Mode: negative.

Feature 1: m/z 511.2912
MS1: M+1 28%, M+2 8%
511.2901   100 C27H43O9- (precursor)
75.0083   75 C2H3O3-
85.0290   51 C4H5O2-
113.0238   44 C5H5O3-
71.0133   8 C3H3O2-
59.0134   6 C2H3O2-
95.0133   5 C5H3O2-
72.9926   5 C2HO3-
99.0081   4 C4H3O3-
175.0240   3 C6H7O6-
87.0082   3 C3H3O3-
112.9849   3
157.0135   3
116.0110   2
129.0188   2
67.0185   2
117.0189   2
73.0291   2
Annotation: Ion C27H43O9-, likely [M-H]- of C27H44O9; structure open. Likely class: Steroids and steroid derivatives. Estimated probability 0.98. Observed at 8.3 min. CE 35.
Structure candidates for C27H44O9 [M-H]-, most likely first: CC12CCC(O)CC1CCC1C2CCC2(C)C(C(CO)OC3OC(C(=O)O)C(O)C(O)C3O)CCC12, p=0.18 | Pregnanetriol 3a-O-b-glucuronide, CC(O)C1(O)CCC2C3CCC4CC(OC5OC(C(=O)O)C(O)C(O)C5O)CCC4(C)C3CCC21C, p=0.09 | CC(O)C1CCC2C3CC(OC4OC(C(=O)O)C(O)C(O)C4O)C4CC(O)CCC4(C)C3CCC12C, p=0.07 | CC(O)C1CCC2C3CC(O)C4CC(OC5OC(C(=O)O)C(O)C(O)C5O)CCC4(C)C3CCC12C, p=0.06 | CC(OC1OC(C(=O)O)C(O)C(O)C1O)C1CCC2C3CC(O)C4CC(O)CCC4(C)C3CCC12C, p=0.03 | other, p=0.57

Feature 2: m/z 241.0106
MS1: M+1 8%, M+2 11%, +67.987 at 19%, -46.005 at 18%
116.9951   100 C5F3-
137.0013   79 C5HF4-
157.0075   42 C5H2F5- loss of CH2F2O2
68.9953   32 CF3-
92.9952   30 C3F3-
104.9953   14 C4F3-
62.9885   14 CFO2-
57.0342   13
70.9935   11 C3FO-
87.0083   11
116.9468   9
144.9898   9
58.0770   9
141.9727   9
84.8850   8
92.9982   8
94.9934   8
Annotation: The ion is C6H4F7O2-. Estimated probability 1.00. Observed at 7.5 min. CE 35.

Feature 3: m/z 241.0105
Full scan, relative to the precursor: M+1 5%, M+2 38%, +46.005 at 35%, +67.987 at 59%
116.9951   100 C5F3-
154.9917   97 C5F5- loss of CH4F2O2
104.9951   74 C4F3-
92.9952   71 C3F3-
68.9953   62 CF3-
137.0013   59 C5HF4-
157.0074   33 C5H2F5- loss of CH2F2O2
132.9902   22 C2HF4O2-
152.9955   20 C5HF4O- loss of CH3F3O
59.0134   17 C2H3O2-
87.0083   16
79.9570   16
57.0342   15
160.9849   15
144.9900   15
125.0017   15
197.1535   15
94.9937   13
62.9884   12 CFO2-
128.9954   12
179.0749   12
177.0915   12
Annotation: The ion is C6H4F7O2-. Estimated probability 0.99. Observed at 8.3 min. CE 35.

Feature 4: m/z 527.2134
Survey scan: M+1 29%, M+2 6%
113.0238   100 C5H5O3-
85.0290   46 C4H5O2-
175.0240   30 C6H7O6-
275.1638   29 C17H23O3-
71.0134   23 C3H3O2-
319.1539   23 C18H23O5-
95.0133   23 C5H3O2-
351.1798   22 C19H27O6-
99.0082   22 C4H3O3-
260.1406   18 C16H20O3-•
167.0342   15 C8H7O4-
75.0083   14 C2H3O3-
182.0577   14 C9H10O4-•
527.2117   13 C25H35O12- (precursor)
151.0393   11 C8H7O3-
87.0082   11 C3H3O3-
152.0471   9
117.0187   9 C4H5O4-
243.1379   8 C16H19O2-
336.1563   8
129.0186   7 C5H5O4-
103.0031   6 C3H3O4-
Annotation: The ion is C25H35O12-. Estimated probability 0.99. Observed at 7.8 min. CE 35.

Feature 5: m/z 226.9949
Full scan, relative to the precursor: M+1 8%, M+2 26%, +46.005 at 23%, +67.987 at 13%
92.9952   100 C3F3-
142.9918   57 C4F5- loss of CH2F2O2
68.9953   16 CF3-
162.9982   14 C4HF6- loss of CHFO2
130.9829   10
44.9978   8 CHO2-
59.0135   7
118.9923   6
68.9974   5
138.9995   5
93.9089   5
116.9950   5 C5F3-
102.9880   4
87.0083   4
90.9984   4
92.0894   4
139.1120   4
60.0170   4
140.9940   3
118.9835   3
127.0805   3
Annotation: The ion is C5H2F7O2-. Estimated probability 0.99. Observed at 7.8 min. CE 35.

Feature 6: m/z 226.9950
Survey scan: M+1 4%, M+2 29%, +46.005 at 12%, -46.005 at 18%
92.9952   100 C3F3-
139.1122   55
142.9919   47 C4F5- loss of CH2F2O2
162.9980   18 C4HF6- loss of CHFO2
68.9953   12 CF3-
130.9830   7
44.9977   7 CHO2-
93.9087   7
59.0135   4
102.9882   3
116.9952   3
57.0342   3
95.0499   3
119.8610   3
94.9933   2
118.9926   2
81.0341   2
46.0192   2
180.9317   2
144.9781   2
127.8592   2
56.0696   2
Annotation: The ion is C5H2F7O2-. Estimated probability 0.97. Observed at 7.4 min. CE 35.

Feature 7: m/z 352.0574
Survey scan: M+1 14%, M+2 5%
215.0085   100 C8H5F2N2OS- from *Sc1nc2ccc(OC(F)F)cc2[nH]1
214.0007   35 C8H4F2N2OS-•
147.0015   26
352.0559   13 C15H12F2N3O3S- (precursor)
174.9963   9
195.0024   9 C8H4FN2OS-
162.9964   5
198.0221   4
102.9482   4
164.0043   4
303.0451   3
229.0244   3
193.9945   2
163.0307   2
130.8882   2
122.0241   2
146.9379   2
134.0605   2
Annotation: Neutral formula C15H13F2N3O3S ([M-H]-); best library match 4'-O-Demethyl pantoprazole sulfide, SMILES COc1c(CSc2nc3ccc(OC(F)F)cc3[nH]2)[nH]ccc1=O. Observed at 7.4 min. CE 35.

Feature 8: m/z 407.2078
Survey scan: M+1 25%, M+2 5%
331.1909   100
125.0602   38 C7H9O2-
297.1491   37
282.1252   18
189.0916   16 C12H13O2-
112.9851   9
332.1939   7
315.1606   7
68.9955   5
343.1910   3
205.0263   3
96.9595   3
112.9043   3
189.8570   3
143.0111   3
199.0010   3
243.0086   3
123.0810   2 C8H11O-
Annotation: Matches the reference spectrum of Hydrocortisone. Formula C21H30O5, ion [M+HCOO]-, structure CC12CCC(=O)C=C1CCC1C2C(O)CC2(C)C1CCC2(O)C(=O)CO. (Lipids and lipid-like molecules / Steroids and steroid derivatives). Observed at 7.8 min. CE 35.

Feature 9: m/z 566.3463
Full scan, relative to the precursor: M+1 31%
281.2472   100 C18H33O2-
506.3233   12 C25H49NO7P- loss of C2H4O2
224.0684   10 C7H15NO5P-
78.9586   4
168.0423   2
282.2505   2
Annotation: Level 3: LPC 18:1 | C26H52NO7P | [M+HCOO]-. Observed at 8.5 min. CE 35.

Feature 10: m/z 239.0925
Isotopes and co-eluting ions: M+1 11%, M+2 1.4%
151.1121   100 C10H15O- loss of C2O4
195.1018   82 C11H15O3- loss of CO2
104.9952   16
170.9867   12
132.9899   10
108.9900   10
92.9952   8
107.0497   7 C7H7O-
96.9596   7
135.0808   6 C9H11O-
75.0047   6
239.0913   6 C12H15O5- (precursor)
149.0963   6 C10H13O- loss of C2H2O4
69.0341   5 C4H5O-
142.9919   5
123.0808   4
54.9985   3
97.0654   3
154.9918   3
177.0911   2
198.9816   2
68.9954   2
Annotation: Ion C12H15O5-, likely [M-H]- of C12H16O5; structure open. Estimated probability 1.00. Observed at 8.3 min. CE 35.
Structure candidates for C12H16O5 [M-H]-, most likely first: CMPF, CCCc1oc(CCC(=O)O)c(C(=O)O)c1C, p=0.14 | other, p=0.86

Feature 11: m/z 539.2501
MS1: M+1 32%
539.2485   100 C27H39O11- (precursor)
75.0082   65 C2H3O3-
113.0237   30 C5H5O3-
85.0289   29 C4H5O2-
333.2061   12 C20H29O4-
71.0133   8 C3H3O2-
73.0289   8 C3H5O2-
72.9926   5 C2HO3-
509.2376   5 C26H37O10- loss of CH2O
99.0082   4 C4H3O3-
391.2114   4 C22H31O6-
247.1697   4 C16H23O2-
361.2002   4 C21H29O5-
175.0250   3
87.0084   3 C3H3O3-
198.9358   3
375.2173   3
521.2366   2
95.0135   2
255.2326   2
447.2397   2
303.1954   2
Annotation: Ion C27H39O11-, likely [M-H]- of C27H40O11; structure open. Likely class: Steroids and steroid derivatives. Estimated probability 0.97. Observed at 7.5 min. CE 35.
Structure candidates for C27H40O11 [M-H]-, most likely first: Tetrahydroaldosterone-3-glucuronide, CC12CCC(OC3OC(C(=O)O)C(O)C(O)C3O)CC1CCC1C2C2CC3(C(O)O2)C(C(=O)CO)CCC13, p=0.06 | CC12CCC(OC3OC(C(=O)O)C(O)C(O)C3O)CC1CCC1C2C(=O)CC2(C)C1CCC2(O)C(=O)CO, p=0.05 | CC12CCC(O)CC1CCC1C2C(=O)CC2(C)C1CCC2(O)C(=O)COC1OC(C(=O)O)C(O)C(O)C1O, p=0.04 | other, p=0.85

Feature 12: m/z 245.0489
165.0912   100 C10H13O2- loss of SO3
180.9885   77
80.9646   69 HO3S-
79.9568   52
68.9953   48
87.0082   47 C3H3O3-
245.0479   35 C10H13O5S- (precursor)
128.9952   33
108.0211   20 C6H4O2-•
59.0134   14 C2H3O2-
156.9901   14
130.9917   12
164.0837   11 C10H12O2-•
111.0047   11
90.9985   10
92.9953   10
140.9950   9
204.9897   9
68.9976   7 C3HO2-
116.9952   7
224.9971   7
118.9934   6
Annotation: Ion C10H13O5S-, likely [M-H]- of C10H14O5S; structure open. Likely class: Organic sulfuric acids and derivatives. Estimated probability 0.98. Observed at 8.3 min. CE 35.
Structure candidates for C10H14O5S [M-H]-, most likely first: (3-tert-butyl-4-hydroxyphenyl) hydrogen sulfate, CC(C)(C)c1cc(OS(=O)(=O)O)ccc1O, p=0.18 | (2-tert-butyl-4-hydroxyphenyl) hydrogen sulfate, CC(C)(C)c1cc(O)ccc1OS(=O)(=O)O (in silico), p=0.04 | other, p=0.78

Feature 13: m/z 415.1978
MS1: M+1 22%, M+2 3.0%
113.0238   100 C5H5O3-
59.0134   78 C2H3O2-
85.0290   68 C4H5O2-
72.9926   59 C2HO3-
71.0134   54 C3H3O2-
415.1960   41 C20H31O9- (precursor)
87.0082   37 C3H3O3-
75.0083   34 C2H3O3-
193.0345   26 C6H9O7-
73.0290   22 C3H5O2-
112.9850   20
239.1647   15 C14H23O3-
101.0239   15 C4H5O3-
95.0132   14 C5H3O2-
57.0342   12 C3H5O-
89.0240   12 C3H5O3-
103.0031   12 C3H3O4-
131.0343   12 C5H7O4-
99.0082   11 C4H3O3-
133.0136   10 C4H5O5-
116.0109   10
175.0240   9 C6H7O6-
Annotation: Ion C20H31O9-, likely [M-H]- of C20H32O9; structure open. Estimated probability 0.97. Observed at 8.0 min. CE 35.

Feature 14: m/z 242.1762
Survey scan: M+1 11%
242.1751   100 C13H24NO3- (precursor)
181.1590   83 C12H21O- loss of CH3NO2
225.1487   53 C13H21O3- loss of NH3
116.9951   19
146.9605   16
128.9958   15
44.9977   15 CHO2-
224.1647   11 C13H22NO2- loss of H2O
118.9656   10
68.9953   10
174.9553   8
78.9996   7
92.9951   6
57.0342   5 C3H5O-
198.1854   5 C12H24NO- loss of CO2
182.9871   4
58.9935   4
111.0050   2
135.0052   2
79.9569   2
143.9956   2
Annotation: Ion C13H24NO3-, likely [M-H]- of C13H25NO3; structure open. Likely class: Fatty Acyls. Estimated probability 0.99. Observed at 8.2 min. CE 35.
Structure candidates for C13H25NO3 [M-H]-, most likely first: 13-amino-13-oxotridecanoic acid, NC(=O)CCCCCCCCCCCC(=O)O (in silico), p=0.16 | other, p=0.84

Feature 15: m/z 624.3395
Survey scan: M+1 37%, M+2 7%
74.0245   100 C2H4NO2-
448.3063   69
624.3382   50 C32H50NO11- (precursor)
113.0241   34 C5H5O3-
85.0292   20 C4H5O2-
75.0085   15 C2H3O3-
175.0243   13 C6H7O6-
71.0135   10 C3H3O2-
95.0135   7 C5H3O2-
99.0084   6 C4H3O3-
115.0034   5 C4H3O4-
386.3055   4
117.0189   3
Annotation: Ion C32H50NO11-, likely [M-H]- of C32H51NO11; structure open. Likely class: Steroids and steroid derivatives. Estimated probability 0.99. Observed at 7.8 min. CE 35.
Structure candidates for C32H51NO11 [M-H]-, most likely first: Glycochenodeoxycholic acid 3-glucuronide, CC(CCC(=O)NCC(=O)O)C1CCC2C3C(O)CC4CC(OC5OC(C(=O)O)C(O)C(O)C5O)CCC4(C)C3CCC12C, p=0.18 | CC(CCC(=O)NCC(=O)O)C1CCC2C3CCC4CC(OC5OC(C(=O)O)C(O)C(O)C5O)CCC4(C)C3CC(O)C12C (in silico), p=0.04 | other, p=0.78

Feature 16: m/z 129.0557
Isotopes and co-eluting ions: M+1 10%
44.9977   100 CHO2- loss of C5H8O
58.9935   29
68.9954   20
84.9846   19
85.0291   12 C4H5O2- loss of C2H4O
84.9384   7
66.8885   7
65.0843   5
Annotation: The ion is C6H9O3-. Estimated probability 0.99. Observed at 7.5 min. CE 35.

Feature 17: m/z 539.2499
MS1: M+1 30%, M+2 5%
193.0345   100 C6H9O7-
113.0238   61 C5H5O3-
72.9926   35 C2HO3-
85.0290   31 C4H5O2-
255.2319   26 C16H31O2-
71.0134   24 C3H3O2-
539.2483   21 C27H39O11- (precursor)
73.0290   14 C3H5O2-
101.0238   14 C4H5O3-
131.0343   14 C5H7O4-
89.0239   11 C3H5O3-
95.0133   10 C5H3O2-
103.0031   10 C3H3O4-
87.0082   9 C3H3O3-
75.0083   9 C2H3O3-
175.0240   8 C6H7O6-
112.9849   7
133.0135   7 C4H5O5-
162.0679   6
177.0914   5 C11H13O2-
99.0083   5 C4H3O3-
150.0679   4
Annotation: Ion C27H39O11-, likely [M-H]- of C27H40O11; structure open. Estimated probability 0.94. Observed at 8.4 min. CE 35.

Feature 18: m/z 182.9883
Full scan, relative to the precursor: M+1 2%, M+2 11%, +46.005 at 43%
68.9953   100 CF3-
112.9849   24 C2F3O2- loss of CHF3
116.9951   7
66.9985   5
94.9165   5
92.9953   3
44.9979   2
Annotation: The ion is C3HF6O2-. Likely class: Organooxygen compounds. Estimated probability 0.92. Observed at 7.6 min. CE 35.

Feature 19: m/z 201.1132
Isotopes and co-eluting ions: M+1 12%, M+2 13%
139.1121   100 C9H15O- loss of CH2O3
116.9478   27
57.0341   23 C3H5O-
201.1122   18 C10H17O4- (precursor)
100.9529   9
183.1019   9 C10H15O3- loss of H2O
144.9425   9
44.9977   8 CHO2-
111.0809   7 C7H11O- loss of C3H6O3
98.9374   7
68.9954   6
137.0969   6 C9H13O- loss of CH2O2 + H2O
104.9953   5
132.9899   5
94.9932   4
66.9987   4
92.9954   4
116.9952   3
59.0134   3
147.8194   3
42.0426   3
66.8857   3
Annotation: Ion C10H17O4-, likely [M-H]- of C10H18O4; structure open. Likely class: Fatty Acyls. Estimated probability 0.99. Observed at 7.7 min. CE 35.

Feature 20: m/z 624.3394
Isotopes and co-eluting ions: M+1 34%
74.0242   100 C2H4NO2-
449.3086   65 C23H45O8-
113.0237   34 C5H5O3-
85.0289   18 C4H5O2-
448.3055   17 C26H42NO5-
75.0082   15 C2H3O3-
71.0133   10 C3H3O2-
175.0239   10 C6H7O6-
95.0132   7 C5H3O2-
75.0275   7
114.0270   6
99.0082   6 C4H3O3-
387.3084   4 C22H43O5-
115.0029   4
87.0082   4
176.0272   3
129.0188   3
103.0031   3
72.9927   2
117.0187   2
386.3046   2
Annotation: Ion C32H50NO11-, likely [M-H]- of C32H51NO11; structure open. Likely class: Steroids and steroid derivatives. Estimated probability 0.99. Observed at 8.2 min. CE 35.
Structure candidates for C32H51NO11 [M-H]-, most likely first: Glycochenodeoxycholic acid 3-glucuronide, CC(CCC(=O)NCC(=O)O)C1CCC2C3C(O)CC4CC(OC5OC(C(=O)O)C(O)C(O)C5O)CCC4(C)C3CCC12C, p=0.18 | CC(CCC(=O)NCC(=O)O)C1CCC2C3CCC4CC(OC5OC(C(=O)O)C(O)C(O)C5O)CCC4(C)C3CC(O)C12C (in silico), p=0.03 | other, p=0.79

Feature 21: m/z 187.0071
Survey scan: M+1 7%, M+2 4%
107.0496   100 C7H7O- loss of SO3
79.9569   28
187.0062   5 C7H7O4S- (precursor)
80.9647   4 HO3S-
Annotation: Ion C7H7O4S-, likely [M-H]- of C7H8O4S; structure open. Likely class: Organic sulfuric acids and derivatives. Estimated probability 1.00. Observed at 7.4 min. CE 35.
Structure candidates for C7H8O4S [M-H]-, most likely first: p-Cresol sulfate, Cc1ccc(OS(=O)(=O)O)cc1, p=0.37 | o-cresol sulfate, Cc1ccccc1OS(=O)(=O)O, p=0.05 | other, p=0.58

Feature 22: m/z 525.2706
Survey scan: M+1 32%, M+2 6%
525.2694   100 C27H41O10- (precursor)
75.0082   88 C2H3O3-
85.0290   75 C4H5O2-
113.0238   75 C5H5O3-
71.0134   19 C3H3O2-
269.0441   15 C15H9O5-
95.0133   10 C5H3O2-
129.0187   8 C5H5O4-
72.9927   8 C2HO3-
116.0111   7
87.0084   6 C3H3O3-
83.0134   6 C4H3O2-
157.0138   5 C6H5O5-
73.0291   5 C3H5O2-
174.9557   5
99.0082   5 C4H3O3-
112.0159   3
95.0167   3
366.0089   3
504.4474   3
217.1666   3
62.9945   2
Annotation: Ion C27H41O10-, likely [M-H]- of C27H42O10; structure open. Estimated probability 0.82. Observed at 7.6 min. CE 35.

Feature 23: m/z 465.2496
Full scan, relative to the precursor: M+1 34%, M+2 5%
75.0083   100 C2H3O3-
85.0290   86 C4H5O2-
465.2480   83 C25H37O8- (precursor)
113.0238   66 C5H5O3-
112.9850   29
57.0341   20 C3H5O-
71.0134   16 C3H3O2-
59.0134   14 C2H3O2-
95.0133   12 C5H3O2-
87.0083   10 C3H3O3-
72.9927   9 C2HO3-
129.0191   7 C5H5O4-
68.9954   7
99.0083   6 C4H3O3-
282.9984   6
300.9902   6
193.0349   6
262.9932   6
78.9587   6
73.0291   5 C3H5O2-
94.9948   5
280.9838   5
Annotation: Level 3: C25H38O8 | [M-H]- | Androsterone glucuronide or isomer | OC1C(C(=O)O)OC(OC2CCC3(C)C(CCC4C5CCC(=O)C5(C)CCC43)C2)C(O)C1O. Class: Steroids and steroid derivatives. Observed at 8.4 min. CE 35.

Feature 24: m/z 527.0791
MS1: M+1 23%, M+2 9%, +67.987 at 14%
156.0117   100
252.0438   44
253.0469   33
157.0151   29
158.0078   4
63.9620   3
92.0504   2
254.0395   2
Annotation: No confident match or formula. Observed at 7.3 min. CE 35.

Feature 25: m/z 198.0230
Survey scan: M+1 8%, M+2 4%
134.0604   100 C8H8NO- loss of O2S
92.0500   51 C6H6N-
41.0028   15 C2HO-
114.9509   12
63.9620   8
113.9548   8
198.0221   6 C8H8NO3S- (precursor)
98.9561   6
96.9405   4
150.0554   4
142.9458   3
97.9599   3
95.9443   3
59.0134   3
Annotation: Tentative composition C8H8NO3S-. Estimated probability 0.83. Observed at 7.4 min. CE 35.

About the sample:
Sample origin: Homo sapiens
Acquired on: Thermo Orbitrap Fusion Lumos Tribrid
Preparation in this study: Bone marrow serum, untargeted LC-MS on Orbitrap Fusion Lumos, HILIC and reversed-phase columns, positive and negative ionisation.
Method: reversed-phase negative
Time: day 28 after CAR T infusion
Material: bone marrow serum
Treatment: CD19 CAR T cell therapy
Clinical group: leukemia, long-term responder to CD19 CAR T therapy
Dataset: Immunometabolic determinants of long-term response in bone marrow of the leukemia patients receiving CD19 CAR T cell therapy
